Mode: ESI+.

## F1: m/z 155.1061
[79.0558, 2] | [91.0553, 2] C7H7+ (loss of C2H8O2) |
[93.0704, 9] C7H9+ (loss of C2H6O2) | [95.0855, 41] C7H11+ (loss of C2H4O2) |
[101.0580, 4] | [109.0655, 2] C7H9O+ (loss of C2H6O) |
[109.1019, 28] C8H13+ (loss of CH2O2) | [111.0669, 2] |
[113.0604, 9] C6H9O2+ (loss of C3H6) | [119.0859, 16] C9H11+ (loss of 2 H2O) |
[127.1089, 5] | [137.0953, 23] C9H13O+ (loss of H2O) |
[138.0998, 3] | [155.1066, 100] C9H15O2+ precursor
Call: Composition C9H15O2+; not identified further. (p = 1.00). It comes off at 3.7 min.

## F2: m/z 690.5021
[89.0593, 14] | [99.0822, 15] |
[113.0601, 12] C6H9O2+ | [151.1190, 13] |
[173.0340, 15] | [185.0813, 13] C9H13O4+ |
[187.1521, 12] | [259.2302, 18] C18H29N+• |
[275.0651, 14] | [289.1792, 13] C18H25O3+ |
[417.1539, 18] | [673.4714, 13] |
[688.4362, 17] | [690.5023, 100] C37H73NO8P+ precursor
Call: phosphatidylcholine; PC 29:1; C37H72NO8P; [M+H]+. Sum composition; the individual chains are not resolved. It comes off at 5.7 min.

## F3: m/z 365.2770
[155.1036, 2] C7H16NaO2+ | [165.0887, 3] C8H14NaO2+ |
[205.1134, 2] | [217.1193, 2] |
[240.2302, 20] C15H30NO+ | [243.1764, 2] |
[262.2178, 18] C17H28NO+ | [263.2196, 4] |
[285.1872, 2] | [307.2736, 25] |
[308.2771, 7] | [333.1502, 2] |
[363.2347, 2] | [365.2775, 100] C19H38N2NaO3+ precursor
Call: Lauramidopropyl betaine, CCCCCCCCCCCC(=O)NCCC[N+](C)(C)CC(=O)[O-] or a close isomer (C19H38N2O3, [M+Na]+). (p = 0.93). It comes off at 4.7 min.
Structure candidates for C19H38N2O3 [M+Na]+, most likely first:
- Lauramidopropyl betaine, CCCCCCCCCCCC(=O)NCCC[N+](C)(C)CC(=O)[O-], p=93%
- none of these, p=7%

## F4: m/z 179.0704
[105.0715, 6] | [147.0411, 8] |
[161.0585, 20] C10H9O2+ (loss of H2O) | [162.0643, 3] |
[163.0971, 3] | [179.0698, 100] C10H11O3+ precursor
Call: Ion C10H11O3+, likely [M+H]+ of C10H10O3; structure open. (p = 0.94). It comes off at 3.2 min.
Structure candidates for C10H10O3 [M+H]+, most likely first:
- Coniferyl aldehyde, COc1cc(C=CC=O)ccc1O, p=30%
- none of these, p=70%

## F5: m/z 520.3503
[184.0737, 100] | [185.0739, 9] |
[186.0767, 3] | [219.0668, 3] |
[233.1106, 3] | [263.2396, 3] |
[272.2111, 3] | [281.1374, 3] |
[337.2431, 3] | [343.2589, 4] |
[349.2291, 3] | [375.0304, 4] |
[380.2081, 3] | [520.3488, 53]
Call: Unknown. It comes off at 5.6 min.

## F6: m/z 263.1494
[107.0887, 10] | [125.0957, 22] C8H13O+ |
[151.0458, 10] | [153.0919, 7] C9H13O2+ |
[171.1012, 19] C9H15O3+ (loss of C3H8O3) | [189.1094, 28] |
[191.1199, 14] | [217.0651, 12] |
[222.0531, 9] | [227.1272, 65] C12H19O4+ (loss of 2 H2O) |
[229.1384, 21] | [245.1394, 100] C12H21O5+ (loss of H2O) |
[245.2505, 4] | [263.1474, 24] C12H23O6+ precursor
Call: Ion C12H23O6+, likely [M+H]+ of C12H22O6; structure open. (p = 0.95). It comes off at 3.2 min.

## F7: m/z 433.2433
[109.1017, 9] C8H13+ | [125.0945, 11] |
[171.0995, 12] | [173.0969, 8] C12H13O+ |
[189.1100, 21] | [218.1989, 6] |
[227.1268, 100] C12H19O4+ | [228.1328, 10] |
[245.1376, 46] C12H21O5+ | [246.1433, 8] |
[397.2212, 25] C21H33O7+ (loss of 2 H2O) | [415.2319, 76] C21H35O8+ (loss of H2O) |
[416.2414, 13] C21H36O8+• | [417.2341, 8]
Call: Ion formula probably C21H37O9+. It comes off at 4.5 min.

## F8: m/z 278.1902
[91.0534, 1] C7H7+ | [105.0699, 3] C8H9+ |
[117.0690, 2] C9H9+ | [155.0861, 1] C12H11+ |
[179.0856, 2] C14H11+ (loss of C6H13N) | [191.0840, 5] C15H11+ (loss of C5H13N) |
[192.0907, 1] | [203.0842, 2] |
[204.0942, 2] C16H12+• | [205.0989, 1] |
[218.1097, 3] C17H14+• | [233.1323, 14] C18H17+ (loss of C2H7N) |
[234.1362, 3] | [278.1899, 100] C20H24N+ precursor
Call: Composition C20H24N+; not identified further. (p = 1.00). It comes off at 4.2 min.

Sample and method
Species: Homo sapiens
MS platform: maXis
Preparation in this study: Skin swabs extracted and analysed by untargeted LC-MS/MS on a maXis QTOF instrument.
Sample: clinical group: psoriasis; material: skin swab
Study: Skin psoriasis molecular cartography study - full data - Subject 1-22
Keywords: Skin, Psoriasis
